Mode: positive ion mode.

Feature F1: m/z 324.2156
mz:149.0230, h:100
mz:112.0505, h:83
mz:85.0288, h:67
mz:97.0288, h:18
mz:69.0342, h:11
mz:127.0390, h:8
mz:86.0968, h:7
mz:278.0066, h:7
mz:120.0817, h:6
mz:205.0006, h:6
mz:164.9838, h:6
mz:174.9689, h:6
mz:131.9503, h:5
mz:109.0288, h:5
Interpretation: Composition C18H30NO4+; not identified further. Likely class: Benzene and substituted derivatives. Estimated probability 1.00. It comes off at 1.9 min.
Ranked candidates for C18H26O4 [M+NH4]+: Dipentyl phthalate, CCCCCOC(=O)c1ccccc1C(=O)OCCCCC (0.30); something else (0.70)
Peak formulas, by exact mass: 149.0230 C8H5O3+; 127.0390 C6H7O3+; 109.0288 C6H5O2+; 97.0288 C5H5O2+; 85.0288 C4H5O2+; 69.0342 C4H5O+

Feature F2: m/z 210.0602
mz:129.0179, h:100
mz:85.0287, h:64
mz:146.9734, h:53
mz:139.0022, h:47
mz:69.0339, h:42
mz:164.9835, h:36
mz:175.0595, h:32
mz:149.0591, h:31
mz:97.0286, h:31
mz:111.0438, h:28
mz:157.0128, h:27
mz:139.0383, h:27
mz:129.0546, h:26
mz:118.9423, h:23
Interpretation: C6H12NO7+; most likely C6H8O7 as [M+NH4]+. No structure assigned. Estimated probability 0.97. It comes off at 1.9 min.
Ranked candidates for C6H8O7 [M+NH4]+: Citric acid, O=C(O)CC(O)(CC(=O)O)C(=O)O (0.48); 2-(dioxiran-3-ylmethyl)-2-hydroxybutanedioic acid, O=C(O)CC(O)(CC1OO1)C(=O)O (0.05); 4,5-dehydro-glucuronic acid, O=C(O)C1=C(O)C(O)C(O)C(O)O1 (0.03); Glucaro-1,4-lactone, O=C1OC(C(O)C(=O)O)C(O)C1O (0.03); something else (0.41)
Peak formulas, by exact mass: 157.0128 C6H5O5+ loss of 2 H2O + NH3; 129.0179 C5H5O4+ loss of CH7NO3; 97.0286 C5H5O2+; 85.0287 C4H5O2+; 69.0339 C4H5O+

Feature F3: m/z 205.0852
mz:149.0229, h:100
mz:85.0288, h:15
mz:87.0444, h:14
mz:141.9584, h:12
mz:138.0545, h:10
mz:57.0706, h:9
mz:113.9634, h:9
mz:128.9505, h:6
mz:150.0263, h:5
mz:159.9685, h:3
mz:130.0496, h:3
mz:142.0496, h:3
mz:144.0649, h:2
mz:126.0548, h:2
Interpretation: Composition C12H13O3+; not identified further. Likely class: Benzene and substituted derivatives. Estimated probability 0.94. It comes off at 1.9 min.
Ranked candidates for C12H14O4 [M+H-H2O]+: Diethyl phthalate, CCOC(=O)c1ccccc1C(=O)OCC (0.18); Monobutyl phthalate, CCCCOC(=O)c1ccccc1C(=O)O (0.12); something else (0.70)
Peak formulas, by exact mass: 149.0229 C8H5O3+ loss of C4H8; 87.0444 C4H7O2+; 85.0288 C4H5O2+; 57.0706 C4H9+

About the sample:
The study covers: Bacteria, Fungi
Acquired on: Q Exactive Plus
Material: building material coupon swab
Setting: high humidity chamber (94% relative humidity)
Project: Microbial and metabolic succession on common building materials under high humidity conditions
